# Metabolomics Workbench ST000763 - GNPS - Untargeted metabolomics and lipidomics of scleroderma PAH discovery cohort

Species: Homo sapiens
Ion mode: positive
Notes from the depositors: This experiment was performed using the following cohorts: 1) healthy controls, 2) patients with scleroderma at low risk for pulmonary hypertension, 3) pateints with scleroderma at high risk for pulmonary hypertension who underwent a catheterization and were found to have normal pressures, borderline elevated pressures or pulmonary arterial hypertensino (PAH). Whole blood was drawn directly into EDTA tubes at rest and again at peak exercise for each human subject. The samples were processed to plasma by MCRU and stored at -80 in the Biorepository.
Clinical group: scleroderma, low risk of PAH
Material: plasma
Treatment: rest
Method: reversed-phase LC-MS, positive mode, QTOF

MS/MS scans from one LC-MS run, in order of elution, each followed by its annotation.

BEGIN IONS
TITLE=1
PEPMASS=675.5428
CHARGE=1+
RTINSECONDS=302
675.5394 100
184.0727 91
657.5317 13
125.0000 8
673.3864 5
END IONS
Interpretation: sphingomyelin; SM 32:1;O2; C37H75N2O6P; [M+H]+. Sum composition; the individual chains are not resolved.
Peak formulas, by exact mass: 125.0000 C2H6O4P+; 184.0727 C5H15NO4P+; 657.5317 C37H74N2O5P+ loss of H2O; 675.5394 C37H76N2O6P+ precursor

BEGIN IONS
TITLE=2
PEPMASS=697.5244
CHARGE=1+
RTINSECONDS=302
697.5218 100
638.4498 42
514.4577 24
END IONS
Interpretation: [M+Na]+ of SM 32:1;O2, C37H75N2O6P. Confidence 0.96.
Peak formulas, by exact mass: 514.4577 C32H61NNaO2+ loss of C5H14NO4P; 638.4498 C34H66NNaO6P+ loss of C3H9N; 697.5218 C37H75N2NaO6P+ precursor

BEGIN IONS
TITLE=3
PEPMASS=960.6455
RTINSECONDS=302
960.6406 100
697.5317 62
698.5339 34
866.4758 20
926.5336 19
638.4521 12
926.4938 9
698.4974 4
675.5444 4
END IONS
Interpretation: Unassigned.

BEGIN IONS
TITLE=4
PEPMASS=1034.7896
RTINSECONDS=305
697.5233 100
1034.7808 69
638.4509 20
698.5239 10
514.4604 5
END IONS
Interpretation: Unknown.

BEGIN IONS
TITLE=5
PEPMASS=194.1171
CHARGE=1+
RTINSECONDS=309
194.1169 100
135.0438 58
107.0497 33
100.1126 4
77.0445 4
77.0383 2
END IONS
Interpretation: Composition C11H16NO2+; not identified further. Confidence 1.00.
Peak formulas, by exact mass: 77.0383 C6H5+ loss of C5H11NO2; 107.0497 C7H7O+ loss of C4H9NO; 135.0438 C8H7O2+ loss of C3H9N; 194.1169 C11H16NO2+ precursor

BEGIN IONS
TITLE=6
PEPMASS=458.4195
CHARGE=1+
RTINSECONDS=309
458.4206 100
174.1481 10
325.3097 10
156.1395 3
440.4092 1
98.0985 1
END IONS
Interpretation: Ion C27H56NO4+, likely [M+H]+ of C27H55NO4; structure open. Class: Fatty Acyls. Confidence 0.94.
Peak formulas, by exact mass: 156.1395 C9H18NO+; 174.1481 C9H20NO2+; 325.3097 C21H41O2+ loss of C6H15NO2; 440.4092 C27H54NO3+ loss of H2O; 458.4206 C27H56NO4+ precursor
Ranked candidates for C27H55NO4 [M+H]+: CCCCCCCCCCCCCCCCCC(=O)OC(C)CN(CC(C)O)CC(C)O (in silico) (0.10); not listed (0.90)

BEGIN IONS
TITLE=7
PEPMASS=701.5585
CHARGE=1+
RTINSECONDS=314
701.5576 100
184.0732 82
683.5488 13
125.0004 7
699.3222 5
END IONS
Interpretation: [M+H]+ of SM 34:2;O2, C39H77N2O6P (rule-based lipid annotation). Sum composition; the individual chains are not resolved.
Peak formulas, by exact mass: 125.0004 C2H6O4P+; 184.0732 C5H15NO4P+; 683.5488 C39H76N2O5P+ loss of H2O; 701.5576 C39H78N2O6P+ precursor

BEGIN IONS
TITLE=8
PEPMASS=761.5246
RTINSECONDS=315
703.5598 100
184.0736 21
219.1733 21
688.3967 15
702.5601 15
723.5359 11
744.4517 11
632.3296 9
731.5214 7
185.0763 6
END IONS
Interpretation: No confident match or formula.

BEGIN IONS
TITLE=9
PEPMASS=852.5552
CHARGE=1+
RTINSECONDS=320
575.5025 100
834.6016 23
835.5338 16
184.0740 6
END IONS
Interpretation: [M+NH4]+ of PI 34:2, C43H79O13P (rule-based lipid annotation).
Peak formulas, by exact mass: 575.5025 C37H67O4+; 835.5338 C43H80O13P+ loss of NH3

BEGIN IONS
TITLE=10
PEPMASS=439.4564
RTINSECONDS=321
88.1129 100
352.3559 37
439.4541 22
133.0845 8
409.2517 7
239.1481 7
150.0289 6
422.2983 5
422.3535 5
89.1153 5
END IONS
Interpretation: Not annotated.

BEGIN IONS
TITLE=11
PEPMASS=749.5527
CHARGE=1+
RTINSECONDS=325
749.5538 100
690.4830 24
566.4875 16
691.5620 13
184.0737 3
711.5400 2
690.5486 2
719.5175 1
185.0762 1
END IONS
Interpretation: Ion C41H79N2NaO6P+, likely [M+Na]+ of C41H79N2O6P; structure open. Class: Sphingolipids. Confidence 0.97.
Peak formulas, by exact mass: 690.4830 C38H70NNaO6P+ loss of C3H9N; 749.5538 C41H79N2NaO6P+ precursor

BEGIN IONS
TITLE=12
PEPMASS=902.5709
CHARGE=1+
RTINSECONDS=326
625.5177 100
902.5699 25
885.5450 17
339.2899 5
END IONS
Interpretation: Ion C47H85NO13P+, likely [M+NH4]+ of C47H81O13P; structure open. Class: Glycerophospholipids. Confidence 1.00.
Peak formulas, by exact mass: 339.2899 C21H39O3+; 885.5450 C47H82O13P+ loss of NH3; 902.5699 C47H85NO13P+ precursor

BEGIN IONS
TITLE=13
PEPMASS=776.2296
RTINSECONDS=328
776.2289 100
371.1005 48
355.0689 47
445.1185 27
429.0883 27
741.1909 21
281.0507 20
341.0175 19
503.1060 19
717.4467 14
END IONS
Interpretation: No annotation.

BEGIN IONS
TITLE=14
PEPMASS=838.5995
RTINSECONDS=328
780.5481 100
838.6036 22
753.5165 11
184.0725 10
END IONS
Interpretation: Not annotated.

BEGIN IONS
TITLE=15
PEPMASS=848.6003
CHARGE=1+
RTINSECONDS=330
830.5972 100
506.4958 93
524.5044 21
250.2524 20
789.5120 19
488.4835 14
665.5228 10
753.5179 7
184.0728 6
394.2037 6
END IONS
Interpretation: Ion C45H86NO13+, likely [M+H]+ of C45H85NO13; structure open. Class: Sphingolipids. Confidence 0.97.
Peak formulas, by exact mass: 250.2524 C17H32N+; 394.2037 C24H28NO4+; 488.4835 C33H62NO+; 506.4958 C33H64NO2+; 524.5044 C33H66NO3+; 665.5228 C36H73O10+ loss of C9H13NO3; 753.5179 C42H73O11+ loss of C3H13NO2; 830.5972 C45H84NO12+ loss of H2O

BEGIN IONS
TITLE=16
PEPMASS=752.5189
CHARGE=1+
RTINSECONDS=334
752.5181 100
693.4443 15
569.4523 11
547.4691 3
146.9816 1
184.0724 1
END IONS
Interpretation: Ion C40H76NNaO8P+, likely [M+Na]+ of C40H76NO8P; structure open. Class: Glycerophospholipids. Confidence 0.98.
Peak formulas, by exact mass: 146.9816 C2H5NaO4P+; 693.4443 C37H67NaO8P+ loss of C3H9N; 752.5181 C40H76NNaO8P+ precursor

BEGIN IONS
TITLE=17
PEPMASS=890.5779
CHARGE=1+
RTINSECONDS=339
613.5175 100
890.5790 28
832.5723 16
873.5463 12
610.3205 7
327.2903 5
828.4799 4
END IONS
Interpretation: Level 3: PI 37:4 | C46H81O13P | [M+NH4]+.
Peak formulas, by exact mass: 327.2903 C20H39O3+; 613.5175 C40H69O4+; 832.5723 C44H83NO11P+ loss of C2H2O2; 873.5463 C46H82O13P+ loss of NH3; 890.5790 C46H85NO13P+ precursor

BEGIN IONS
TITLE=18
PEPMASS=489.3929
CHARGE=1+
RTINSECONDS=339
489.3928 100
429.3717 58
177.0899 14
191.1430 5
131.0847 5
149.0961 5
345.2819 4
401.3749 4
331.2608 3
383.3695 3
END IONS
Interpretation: Composition C31H53O4+; not identified further. Confidence 0.98.
Peak formulas, by exact mass: 131.0847 C10H11+; 149.0961 C10H13O+; 191.1430 C13H19O+; 383.3695 C28H47+ loss of C3H6O4; 429.3717 C29H49O2+ loss of C2H4O2; 489.3928 C31H53O4+ precursor

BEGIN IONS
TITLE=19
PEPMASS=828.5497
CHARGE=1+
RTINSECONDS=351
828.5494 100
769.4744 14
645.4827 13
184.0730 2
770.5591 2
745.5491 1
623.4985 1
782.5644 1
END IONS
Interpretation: Ion C46H80NNaO8P+, likely [M+Na]+ of C46H80NO8P; structure open. Class: Glycerophospholipids. Confidence 0.92.
Peak formulas, by exact mass: 769.4744 C43H71NaO8P+ loss of C3H9N; 828.5494 C46H80NNaO8P+ precursor

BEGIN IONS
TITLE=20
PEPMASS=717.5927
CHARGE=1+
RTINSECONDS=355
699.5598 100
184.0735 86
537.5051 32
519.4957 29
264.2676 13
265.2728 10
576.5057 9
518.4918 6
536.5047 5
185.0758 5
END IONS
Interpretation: [M+H]+ of SM 35:1;O2, C40H81N2O6P (rule-based lipid annotation).
Peak formulas, by exact mass: 184.0735 C5H15NO4P+; 264.2676 C18H34N+; 518.4918 C34H64NO2+ loss of C6H18NO4P; 519.4957 C38H63+ loss of C2H19N2O6P; 536.5047 C34H66NO3+ loss of C6H16NO3P; 537.5051 C38H65O+ loss of C2H17N2O5P

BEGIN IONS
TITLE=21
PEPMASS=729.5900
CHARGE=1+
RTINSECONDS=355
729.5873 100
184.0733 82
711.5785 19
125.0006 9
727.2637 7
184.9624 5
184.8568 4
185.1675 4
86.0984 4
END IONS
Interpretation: [M+H]+ of SM 36:2;O2, C41H81N2O6P (rule-based lipid annotation).
Peak formulas, by exact mass: 125.0006 C2H6O4P+; 184.0733 C5H15NO4P+; 711.5785 C41H80N2O5P+ loss of H2O; 729.5873 C41H82N2O6P+ precursor

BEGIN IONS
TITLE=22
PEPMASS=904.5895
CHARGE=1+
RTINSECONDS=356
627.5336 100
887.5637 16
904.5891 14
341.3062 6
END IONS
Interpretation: Ion C47H87NO13P+, likely [M+NH4]+ of C47H83O13P; structure open. Class: Glycerophospholipids. Confidence 0.99.
Peak formulas, by exact mass: 341.3062 C21H41O3+; 627.5336 C41H71O4+; 887.5637 C47H84O13P+ loss of NH3; 904.5891 C47H87NO13P+ precursor

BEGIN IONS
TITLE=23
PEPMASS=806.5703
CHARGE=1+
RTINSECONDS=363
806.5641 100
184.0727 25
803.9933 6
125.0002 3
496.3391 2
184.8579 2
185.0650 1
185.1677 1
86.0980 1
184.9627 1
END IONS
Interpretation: Fragments are those of a phosphatidylcholine. Mass fits PC 38:6, C46H80NO8P, as [M+H]+.
Peak formulas, by exact mass: 125.0002 C2H6O4P+; 184.0727 C5H15NO4P+; 496.3391 C24H51NO7P+; 806.5641 C46H81NO8P+ precursor

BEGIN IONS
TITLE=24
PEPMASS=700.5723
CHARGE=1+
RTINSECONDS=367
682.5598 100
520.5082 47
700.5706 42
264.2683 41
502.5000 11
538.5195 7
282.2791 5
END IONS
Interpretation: [M+H]+ of HexCer 18:1;O2/16:0, C40H77NO8 (rule-based lipid annotation). Double-bond positions are not determined.
Peak formulas, by exact mass: 264.2683 C18H34N+; 282.2791 C18H36NO+; 502.5000 C34H64NO+ loss of C6H14O7; 520.5082 C34H66NO2+ loss of C6H12O6; 538.5195 C34H68NO3+ loss of C6H10O5; 682.5598 C40H76NO7+ loss of H2O; 700.5706 C40H78NO8+ precursor

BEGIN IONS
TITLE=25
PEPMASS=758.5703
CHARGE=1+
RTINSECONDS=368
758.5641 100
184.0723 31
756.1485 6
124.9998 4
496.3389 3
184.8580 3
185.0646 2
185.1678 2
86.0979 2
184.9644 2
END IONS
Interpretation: Fragments are those of a phosphatidylcholine. Mass fits PC 34:2, C42H80NO8P, as [M+H]+.
Peak formulas, by exact mass: 124.9998 C2H6O4P+; 184.0723 C5H15NO4P+; 496.3389 C24H51NO7P+; 758.5641 C42H81NO8P+ precursor

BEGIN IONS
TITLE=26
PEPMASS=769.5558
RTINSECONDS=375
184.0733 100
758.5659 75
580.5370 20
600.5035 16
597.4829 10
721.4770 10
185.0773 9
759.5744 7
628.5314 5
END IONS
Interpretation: Not annotated.

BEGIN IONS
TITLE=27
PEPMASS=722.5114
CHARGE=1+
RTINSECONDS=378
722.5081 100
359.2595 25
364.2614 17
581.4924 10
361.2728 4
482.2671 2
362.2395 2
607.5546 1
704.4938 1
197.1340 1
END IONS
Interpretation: Ion C41H73NO7P+, likely [M+H]+ of C41H72NO7P; structure open. Class: Glycerophospholipids. Confidence 0.98.
Peak formulas, by exact mass: 197.1340 C15H17+; 359.2595 C23H35O3+; 361.2728 C23H37O3+; 482.2671 C25H41NO6P+; 581.4924 C39H65O3+ loss of C2H8NO4P; 722.5081 C41H73NO7P+ precursor

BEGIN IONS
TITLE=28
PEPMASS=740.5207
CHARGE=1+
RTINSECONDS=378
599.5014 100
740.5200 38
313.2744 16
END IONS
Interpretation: phosphatidylethanolamine; PE 36:4; C41H74NO8P; [M+H]+.
Peak formulas, by exact mass: 313.2744 C19H37O3+; 599.5014 C39H67O4+ loss of C2H8NO4P; 740.5200 C41H75NO8P+ precursor

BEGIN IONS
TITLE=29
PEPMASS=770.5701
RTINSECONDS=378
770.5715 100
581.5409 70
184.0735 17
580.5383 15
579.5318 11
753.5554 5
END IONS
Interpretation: No confident match or formula.

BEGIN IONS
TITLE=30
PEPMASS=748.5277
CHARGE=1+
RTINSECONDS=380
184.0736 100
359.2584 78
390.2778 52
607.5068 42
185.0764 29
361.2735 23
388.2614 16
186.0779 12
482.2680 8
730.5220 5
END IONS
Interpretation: Composition C43H75NO7P+; not identified further. Class: Glycerophospholipids. Confidence 1.00.
Peak formulas, by exact mass: 184.0736 C5H15NO4P+; 359.2584 C23H35O3+; 361.2735 C23H37O3+; 482.2680 C25H41NO6P+; 730.5220 C43H73NO6P+ loss of H2O

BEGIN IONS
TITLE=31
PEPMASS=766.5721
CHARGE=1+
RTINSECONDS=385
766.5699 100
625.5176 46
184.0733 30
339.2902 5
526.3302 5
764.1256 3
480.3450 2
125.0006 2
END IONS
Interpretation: Lipid: PC O-36:5 (C44H80NO7P, [M+H]+).
Peak formulas, by exact mass: 125.0006 C2H6O4P+; 184.0733 C5H15NO4P+; 339.2902 C21H39O3+; 480.3450 C24H51NO6P+; 526.3302 C28H49NO6P+; 766.5699 C44H81NO7P+ precursor

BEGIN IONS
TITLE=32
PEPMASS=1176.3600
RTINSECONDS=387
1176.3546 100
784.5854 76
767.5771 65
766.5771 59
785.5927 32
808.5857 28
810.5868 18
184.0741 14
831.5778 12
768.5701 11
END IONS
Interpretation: Not annotated.

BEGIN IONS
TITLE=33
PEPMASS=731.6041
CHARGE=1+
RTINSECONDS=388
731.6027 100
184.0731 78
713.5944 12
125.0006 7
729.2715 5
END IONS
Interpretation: SM 36:1;O2, C41H83N2O6P, [M+H]+; sphingomyelin by its class-specific fragments.
Peak formulas, by exact mass: 125.0006 C2H6O4P+; 184.0731 C5H15NO4P+; 713.5944 C41H82N2O5P+ loss of H2O; 731.6027 C41H84N2O6P+ precursor

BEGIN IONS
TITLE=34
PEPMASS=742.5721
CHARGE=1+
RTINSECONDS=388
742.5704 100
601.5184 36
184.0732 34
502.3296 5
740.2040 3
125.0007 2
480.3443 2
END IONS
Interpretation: ether phosphatidylcholine; PC O-34:3; C42H80NO7P; [M+H]+. Sum composition; the individual chains are not resolved.
Peak formulas, by exact mass: 125.0007 C2H6O4P+; 184.0732 C5H15NO4P+; 480.3443 C24H51NO6P+; 502.3296 C26H49NO6P+; 601.5184 C39H69O4+ loss of C3H12NO3P; 742.5704 C42H81NO7P+ precursor

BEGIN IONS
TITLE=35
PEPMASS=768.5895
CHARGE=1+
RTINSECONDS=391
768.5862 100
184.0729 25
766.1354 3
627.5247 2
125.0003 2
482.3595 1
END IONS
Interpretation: Lipid: PC O-36:4 (C44H82NO7P, [M+H]+).
Peak formulas, by exact mass: 125.0003 C2H6O4P+; 184.0729 C5H15NO4P+; 482.3595 C24H53NO6P+; 768.5862 C44H83NO7P+ precursor

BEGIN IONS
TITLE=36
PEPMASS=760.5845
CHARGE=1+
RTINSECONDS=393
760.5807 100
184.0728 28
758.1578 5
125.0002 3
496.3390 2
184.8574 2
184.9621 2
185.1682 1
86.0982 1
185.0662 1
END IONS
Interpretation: Fragments are those of a phosphatidylcholine. Mass fits PC 34:1, C42H82NO8P, as [M+H]+.
Peak formulas, by exact mass: 125.0002 C2H6O4P+; 184.0728 C5H15NO4P+; 496.3390 C24H51NO7P+; 760.5807 C42H83NO8P+ precursor

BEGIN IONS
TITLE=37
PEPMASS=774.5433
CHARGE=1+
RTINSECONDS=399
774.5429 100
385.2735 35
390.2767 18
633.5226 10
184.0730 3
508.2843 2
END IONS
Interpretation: Composition C45H77NO7P+; not identified further. Confidence 1.00.
Peak formulas, by exact mass: 184.0730 C5H15NO4P+; 390.2767 C20H41NO4P+; 508.2843 C27H43NO6P+; 774.5429 C45H77NO7P+ precursor

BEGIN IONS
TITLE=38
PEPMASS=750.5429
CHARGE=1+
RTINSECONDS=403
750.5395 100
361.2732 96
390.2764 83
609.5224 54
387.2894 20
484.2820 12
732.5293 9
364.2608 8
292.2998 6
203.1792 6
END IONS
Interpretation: Ion C43H77NO7P+, likely [M+H]+ of C43H76NO7P; structure open. Confidence 0.99.
Peak formulas, by exact mass: 203.1792 C15H23+; 292.2998 C20H38N+; 361.2732 C23H37O3+; 364.2608 C18H39NO4P+; 387.2894 C25H39O3+; 390.2764 C20H41NO4P+; 484.2820 C25H43NO6P+; 732.5293 C43H75NO6P+ loss of H2O; 750.5395 C43H77NO7P+ precursor
